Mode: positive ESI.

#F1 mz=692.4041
87.045, 11 <C4H7O2+>; 89.060, 56 <C4H9O2+>; 111.044, 7 <C6H7O2+>; 129.055, 4 <C6H9O3+>; 131.071, 7 <C6H11O3+>; 133.086, 100 <C6H13O3+>; 134.088, 5; 155.070, 15 <C8H11O3+>; 164.072, 8 <C9H10NO2+>; 173.080, 6 <C8H13O4+>; 175.095, 6; 177.113, 41 <C8H17O4+>; 182.081, 29 <C9H12NO3+>; 221.139, 10 <C10H21O5+>; 309.187, 4 <C21H25O2+>; 337.171, 16; 337.669, 5; 635.380, 11; 675.377, 17 <C30H59O16+ loss of NH3>; 676.376, 4 <C29H58NO16+ loss of CH4>; 689.303, 13; 690.308, 7
Interpretation: Ion formula C30H62NO16+; adduct and structure open. Observed at 3.4 min.

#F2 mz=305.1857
95.086, 13 <C7H11+>; 108.081, 22 <C7H10N+>; 110.097, 4; 120.080, 9 <C8H10N+>; 121.088, 8; 122.059, 3; 123.068, 3; 124.076, 20 <C7H10NO+>; 134.096, 3; 138.092, 25 <C8H12NO+>; 150.092, 4; 162.092, 9 <C10H12NO+>; 166.087, 18 <C9H12NO2+>; 167.094, 5; 168.103, 5 <C9H14NO2+>; 170.119, 3; 180.102, 100 <C10H14NO2+>; 181.104, 11; 231.125, 4; 245.165, 21 <C15H21N2O+ loss of C2H4O2>; 246.170, 3; 290.210, 10
Interpretation: Ion formula C17H25N2O3+; adduct and structure open. Observed at 3.7 min.

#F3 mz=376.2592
83.086, 2; 126.092, 6 <C7H12NO+>; 162.128, 2; 168.102, 12 <C9H14NO2+>; 174.128, 28 <C12H16N+>; 175.132, 4; 216.138, 6 <C14H18NO+>; 233.166, 2; 234.149, 100 <C14H20NO2+>; 235.153, 15; 251.175, 5 <C14H23N2O2+>; 293.185, 3; 299.211, 4; 359.232, 12 <C21H31N2O3+ loss of NH3>; 360.237, 2; 376.258, 6 <precursor>
Interpretation: C21H34N3O3+; most likely C21H33N3O3 as [M+H]+. No structure assigned. Observed at 3.8 min.

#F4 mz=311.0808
92.050, 22 <C6H6N+>; 93.055, 2; 108.045, 38 <C6H6NO+>; 109.047, 2; 110.060, 3; 125.058, 3; 127.050, 4; 141.053, 4; 154.061, 11 <C6H8N3O2+>; 155.069, 8; 156.012, 41 <C6H6NO2S+>; 156.077, 100 <C6H10N3O2+>; 157.015, 2; 157.080, 6; 173.058, 9; 218.023, 8 <C6H8N3O4S+ loss of C6H7N>; 230.080, 4; 245.103, 12 <C12H13N4O2+ loss of H2O2S>; 311.081, 18 <precursor>
Interpretation: Ion formula C12H15N4O4S+; adduct and structure open. Likely class: Benzene and substituted derivatives. Observed at 3.9 min.

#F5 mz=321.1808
83.086, 16 <C6H11+>; 108.081, 71 <C7H10N+>; 109.085, 6; 122.097, 4 <C8H12N+>; 126.092, 33 <C7H12NO+>; 134.096, 5 <C9H12N+>; 136.076, 74 <C8H10NO+>; 137.079, 6; 150.092, 100 <C9H12NO+>; 151.095, 9; 168.102, 78 <C9H14NO2+>; 169.106, 6; 178.087, 41 <C10H12NO2+>; 179.089, 3; 196.097, 28 <C10H14NO3+>; 197.101, 3; 233.165, 10 <C14H21N2O+ loss of C3H4O3>; 261.161, 8 <C15H21N2O2+ loss of C2H4O2>; 275.175, 9 <C16H23N2O2+ loss of CH2O2>; 285.161, 2; 293.187, 2; 303.170, 3
Interpretation: C17H25N2O4+; most likely C17H24N2O4 as [M+H]+. No structure assigned. Observed at 3.9 min.

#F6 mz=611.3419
180.102, 38 <C10H14NO2+>; 301.156, 13 <C17H21N2O3+>; 343.168, 21; 344.172, 32 <C16H26NO7+>; 345.179, 11; 361.176, 8; 466.233, 27 <C26H32N3O5+>; 467.239, 10; 468.249, 100 <C26H34N3O5+>; 469.253, 36; 470.260, 12; 486.261, 17; 591.319, 22; 592.310, 9; 592.375, 9; 593.332, 80 <C33H45N4O6+ loss of H2O>; 594.335, 31; 595.336, 9; 608.320, 8; 608.366, 8; 609.328, 41; 611.339, 47
Interpretation: C33H47N4O7+; most likely C33H46N4O7 as [M+H]+. No structure assigned. Observed at 4.0 min.
Candidates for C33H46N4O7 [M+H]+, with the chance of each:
  CCC1C(C=C2NC(Cc3[nH]c(CC4NC(=O)C(C(C)O)=C4C)c(C)c3CCC(=O)O)=C(CCC(=O)O)C2C)NC(=O)C1C (0.06)
  CC=C1C(O)NC(Cc2[nH]c(C=c3[nH]c(=C(O)C4NC(=O)C(C)C4CC)c(C)c3CCC(=O)O)c(CCC(=O)O)c2C)C1C (0.06)
  none of these (0.88)

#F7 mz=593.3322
180.103, 2; 343.165, 50; 344.173, 100; 345.179, 45; 346.183, 7; 468.249, 25 <C26H34N3O5+>; 469.255, 24 <C28H37O6+>; 470.264, 75 <C26H36N3O5+>; 471.268, 18; 472.269, 2; 593.333, 52 <precursor>
Interpretation: C33H45N4O6+; most likely C33H44N4O6 as [M+H]+. No structure assigned. Observed at 4.1 min.
Candidates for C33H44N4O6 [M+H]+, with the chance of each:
  Urobilinogen, CCC1=C(C)C(Cc2[nH]c(Cc3[nH]c(CC4NC(=O)C(C)=C4CC)c(C)c3CCC(=O)O)c(CCC(=O)O)c2C)NC1=O (0.49)
  CCC1=C(C)C(Cc2[nH]c(Cc3[nH]c(CC4NC(=O)C(CC)=C4C)c(C)c3CCC(=O)O)c(CCC(=O)O)c2C)NC1=O (0.03)
  CCC=C(C)C(Cc1[nH]c(C=C2N=C(CC3NC(=O)C(C)=C3CC)C(C)=C2CCC(=O)O)c(CCC(=O)O)c1C)NC=O (0.03)
  none of these (0.45)

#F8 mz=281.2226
93.068, 2; 105.068, 2; 109.077, 2; 151.122, 6 <C9H15N2+>; 152.132, 11; 153.134, 2; 165.139, 7 <C10H17N2+>; 173.131, 5 <C8H17N2O2+>; 219.137, 4; 235.218, 20 <C15H27N2+ loss of CH2O2>; 236.221, 3; 261.202, 4; 263.212, 100 <C16H27N2O+ loss of H2O>; 264.215, 20; 279.213, 3; 281.223, 67 <precursor>
Interpretation: C16H29N2O2+; most likely C16H28N2O2 as [M+H]+. No structure assigned. Observed at 4.1 min.

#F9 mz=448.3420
128.071, 15 <C6H10NO2+>; 161.133, 2; 273.221, 3; 430.332, 100 <C27H44NO3+ loss of H2O>; 431.335, 33; 432.339, 4
Interpretation: Ion formula C27H46NO4+; adduct and structure open. Observed at 4.1 min.

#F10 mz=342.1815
93.071, 6 <C7H9+>; 100.076, 51 <C5H10NO+>; 105.034, 13 <C7H5O+>; 105.070, 6 <C8H9+>; 108.081, 5 <C7H10N+>; 109.066, 5 <C7H9O+>; 119.085, 6 <C9H11+>; 123.082, 5 <C8H11O+>; 128.071, 15 <C6H10NO2+>; 129.071, 8 <C10H9+>; 136.076, 18 <C8H10NO+>; 145.100, 6; 152.072, 10 <C8H10NO2+>; 154.086, 23 <C8H12NO2+>; 156.082, 49 <C11H10N+>; 163.076, 7 <C10H11O2+>; 164.071, 30 <C9H10NO2+>; 165.077, 5; 181.097, 30 <C9H13N2O2+>; 182.081, 22 <C9H12NO3+>; 199.108, 100 <C9H15N2O3+>; 200.110, 8
Interpretation: C19H24N3O3+; most likely C19H23N3O3 as [M+H]+. No structure assigned. Observed at 4.2 min.

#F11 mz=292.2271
93.071, 11 <C7H9+>; 95.085, 11 <C7H11+>; 97.065, 10 <C6H9O+>; 108.081, 14 <C7H10N+>; 121.101, 8 <C9H13+>; 123.081, 17 <C8H11O+>; 125.060, 23 <C7H9O2+>; 127.111, 15 <C8H15O+>; 149.098, 10 <C10H13O+>; 150.091, 7 <C9H12NO+>; 163.110, 10; 168.104, 17 <C9H14NO2+>; 173.096, 8; 190.161, 9 <C13H20N+>; 192.174, 7 <C13H22N+>; 209.117, 16; 246.221, 11 <C17H28N+ loss of CH2O2>; 272.202, 17; 274.217, 53 <C18H28NO+ loss of H2O>; 275.222, 12; 290.211, 42; 292.227, 100 <precursor>
Interpretation: Ion formula C18H30NO2+; adduct and structure open. Observed at 4.2 min.

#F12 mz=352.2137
121.100, 3; 125.061, 4 <C7H9O2+>; 145.101, 4 <C11H13+>; 147.118, 3; 149.096, 3; 159.118, 3; 165.090, 3; 209.119, 5 <C12H17O3+>; 260.202, 9 <C17H26NO+ loss of C2H4O4>; 288.196, 17 <C18H26NO2+ loss of CH2O2 + H2O>; 289.199, 4; 306.207, 4; 316.191, 100 <C19H26NO3+ loss of 2 H2O>; 317.194, 13; 333.207, 4; 334.202, 62 <C19H28NO4+ loss of H2O>; 335.204, 9; 335.270, 6; 350.165, 3; 350.207, 4; 350.235, 5; 352.215, 38
Interpretation: Ion C19H30NO5+; neutral C19H29NO5, RDBE 6; structure open. Observed at 4.4 min.

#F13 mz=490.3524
121.065, 9 <C8H9O+>; 121.101, 12 <C9H13+>; 133.101, 12 <C10H13+>; 147.117, 9 <C11H15+>; 159.116, 10 <C12H15+>; 161.133, 23 <C12H17+>; 163.076, 16 <C10H11O2+>; 165.092, 10 <C10H13O2+>; 180.103, 9 <C10H14NO2+>; 255.211, 17 <C19H27+>; 261.112, 32 <C15H17O4+>; 273.222, 47 <C19H29O+>; 274.225, 10; 383.297, 29 <C26H39O2+>; 384.296, 10; 412.322, 26 <C27H42NO2+ loss of C2H6O3>; 413.324, 11; 430.332, 100 <C27H44NO3+ loss of C2H4O2>; 431.337, 35; 472.343, 19 <C29H46NO4+ loss of H2O>; 488.316, 12; 490.352, 59 <precursor>
Interpretation: Ion formula C29H48NO5+; adduct and structure open. Observed at 4.6 min.

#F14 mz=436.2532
83.086, 18 <C6H11+>; 97.101, 13 <C7H13+>; 107.086, 13 <C8H11+>; 111.080, 15 <C7H11O+>; 125.096, 27 <C8H13O+>; 126.093, 12; 130.066, 52; 157.086, 30 <C8H13O3+>; 171.103, 23 <C9H15O3+>; 175.097, 22 <C8H15O4+>; 189.113, 33 <C9H17O4+>; 213.113, 88 <C11H17O4+>; 227.128, 100 <C12H19O4+>; 228.132, 18; 231.123, 43 <C11H19O5+>; 245.139, 51 <C12H21O5+>; 246.143, 12; 319.153, 21 <C18H23O5+>; 383.207, 26 <C20H31O7+ loss of 2 H2O + NH3>; 401.218, 48 <C20H33O8+ loss of H2O + NH3>; 433.221, 12; 433.256, 12
Interpretation: Ion formula C20H38NO9+; adduct and structure open. Likely class: Glycerolipids. Observed at 4.6 min.

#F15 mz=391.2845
95.086, 11 <C7H11+>; 105.070, 15 <C8H9+>; 107.086, 14 <C8H11+>; 119.087, 13 <C9H11+>; 131.086, 12 <C10H11+>; 133.102, 19 <C10H13+>; 135.117, 24 <C10H15+>; 145.103, 16 <C11H13+>; 147.117, 30 <C11H15+>; 159.118, 24 <C12H15+>; 161.134, 30 <C12H17+>; 173.132, 12 <C13H17+>; 185.133, 12 <C14H17+>; 199.149, 15 <C15H19+>; 213.164, 15 <C16H21+>; 227.179, 11 <C17H23+>; 245.153, 10 <C16H21O2+>; 273.186, 10 <C18H25O2+>; 309.259, 14 <C23H33+ loss of CH6O4>; 337.253, 22 <C24H33O+ loss of 3 H2O>; 355.263, 100 <C24H35O2+ loss of 2 H2O>; 356.266, 23
Interpretation: C24H39O4+; most likely C24H38O4 as [M+H]+. No structure assigned. Likely class: Steroids and steroid derivatives. Observed at 4.6 min.
Candidates, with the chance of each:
  CC(CCC(=O)O)C1CCC2C3CC(=O)C4CC(O)CCC4(C)C3CCC12C as [M+H]+ (0.16)
  3beta,7beta-Dihydroxychol-5-en-24-oic Acid, CC(CCC(=O)O)C1CCC2C3C(O)C=C4CC(O)CCC4(C)C3CCC12C as [M+H]+ (0.06)
  Muricholic acid, CC(CCC(=O)O)C1CCC2C3C(O)C(O)C4CC(O)CCC4(C)C3CCC12C as [M+H-H2O]+ (0.04)
  12alpha-hydroxy-3-oxo-5beta-cholan-24-oate, CC(CCC(=O)O)C1CCC2C3CCC4CC(=O)CCC4(C)C3CC(O)C12C as [M+H]+ (0.04)
  none of these (0.70)

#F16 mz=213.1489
67.055, 14 <C5H7+>; 77.039, 10 <C6H5+>; 79.055, 33 <C6H7+>; 81.071, 54 <C6H9+>; 91.054, 32 <C7H7+>; 93.070, 36 <C7H9+>; 95.048, 12 <C6H7O+>; 95.085, 20 <C7H11+>; 97.067, 12 <C6H9O+>; 105.035, 100 <C7H5O+>; 105.071, 18 <C8H9+>; 106.036, 7; 107.085, 30 <C8H11+>; 117.070, 9 <C9H9+ loss of C3H12O3>; 119.061, 7; 121.101, 10 <C9H13+ loss of C3H8O3>; 123.118, 9 <C9H15+ loss of C3H6O3>; 131.086, 22 <C10H11+ loss of C2H10O3>; 133.102, 24 <C10H13+ loss of C2H8O3>; 135.116, 21 <C10H15+ loss of C2H6O3>; 149.060, 56; 150.066, 8
Interpretation: Ion formula C12H21O3+; adduct and structure open. Observed at 4.7 min.

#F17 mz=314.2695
69.071, 2; 81.071, 2; 83.086, 2; 95.086, 4; 105.034, 12 <C7H5O+>; 109.101, 2; 128.144, 100 <C8H18N+>; 129.147, 7; 133.103, 2; 147.117, 2; 149.061, 29; 150.064, 5; 168.139, 9 <C10H18NO+>; 186.149, 4 <C10H20NO2+>; 278.249, 3; 296.259, 9 <C18H34NO2+ loss of H2O>; 297.261, 2; 314.269, 3 <precursor>
Interpretation: Tentative composition C18H36NO3+. Observed at 4.8 min.

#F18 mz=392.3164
95.086, 13 <C7H11+>; 107.086, 15 <C8H11+>; 109.101, 18 <C8H13+>; 119.086, 12 <C9H11+>; 121.102, 15 <C9H13+>; 133.101, 16 <C10H13+>; 135.117, 23 <C10H15+>; 147.117, 29 <C11H15+>; 149.133, 21 <C11H17+>; 161.133, 23 <C12H17+>; 163.149, 15 <C12H19+>; 175.149, 13 <C13H19+>; 195.138, 11 <C12H19O2+>; 201.164, 14 <C15H21+>; 215.180, 22 <C16H23+>; 221.154, 13 <C14H21O2+>; 247.170, 24 <C16H23O2+>; 261.185, 16 <C17H25O2+>; 275.201, 13 <C18H27O2+>; 357.279, 100 <C24H37O2+ loss of H2O + NH3>; 358.282, 26; 374.306, 38 <C24H40NO2+ loss of H2O>
Interpretation: Ion formula C24H42NO3+; adduct and structure open. Observed at 4.8 min.

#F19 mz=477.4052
86.097, 10 <C5H12N+>; 103.123, 5 <C5H15N2+>; 107.086, 4 <C8H11+>; 128.143, 4; 133.102, 5 <C10H13+>; 147.118, 5 <C11H15+>; 159.118, 5 <C12H15+>; 321.259, 4; 339.266, 6 <C19H35N2O3+>; 424.353, 7; 441.385, 100 <C29H49N2O+ loss of 2 H2O>; 442.388, 42; 443.390, 6; 459.275, 4; 459.395, 62 <C29H51N2O2+ loss of H2O>; 460.399, 28; 461.401, 5; 463.354, 5; 474.324, 8; 475.267, 27; 475.325, 14; 477.405, 72 <precursor>
Interpretation: C29H53N2O3+; most likely C29H52N2O3 as [M+H]+. No structure assigned. Likely class: Steroids and steroid derivatives. Observed at 4.9 min.
Candidates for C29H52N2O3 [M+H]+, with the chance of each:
  CC(CCC(=O)NCCCCCN)C1CCC2C3CCC4CC(O)CCC4(C)C3CC(O)C12C (in silico) (0.11)
  none of these (0.89)

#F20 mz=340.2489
93.070, 4 <C7H9+>; 94.066, 8 <C6H8N+>; 95.074, 19; 96.080, 3; 98.061, 4 <C5H8NO+>; 105.033, 4 <C7H5O+>; 105.070, 6 <C8H9+>; 107.086, 7 <C8H11+>; 108.081, 6 <C7H10N+>; 109.101, 5 <C8H13+>; 119.084, 3; 121.099, 3; 122.096, 6 <C8H12N+>; 123.116, 4 <C9H15+>; 133.102, 11 <C10H13+>; 134.102, 4; 135.105, 7; 149.098, 3; 150.128, 100 <C10H16N+>; 151.131, 10; 322.237, 18 <C19H32NO3+ loss of H2O>; 323.241, 4
Interpretation: C19H34NO4+; most likely C19H33NO4 as [M+H]+. No structure assigned. Observed at 4.9 min.

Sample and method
Organism: Homo sapiens
Acquired on: impact
Extract: methanol-water (1:1)
Clinical group: healthy
Method: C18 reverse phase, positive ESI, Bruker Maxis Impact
Material: feces
Dataset: SEED Grants - - Fecal
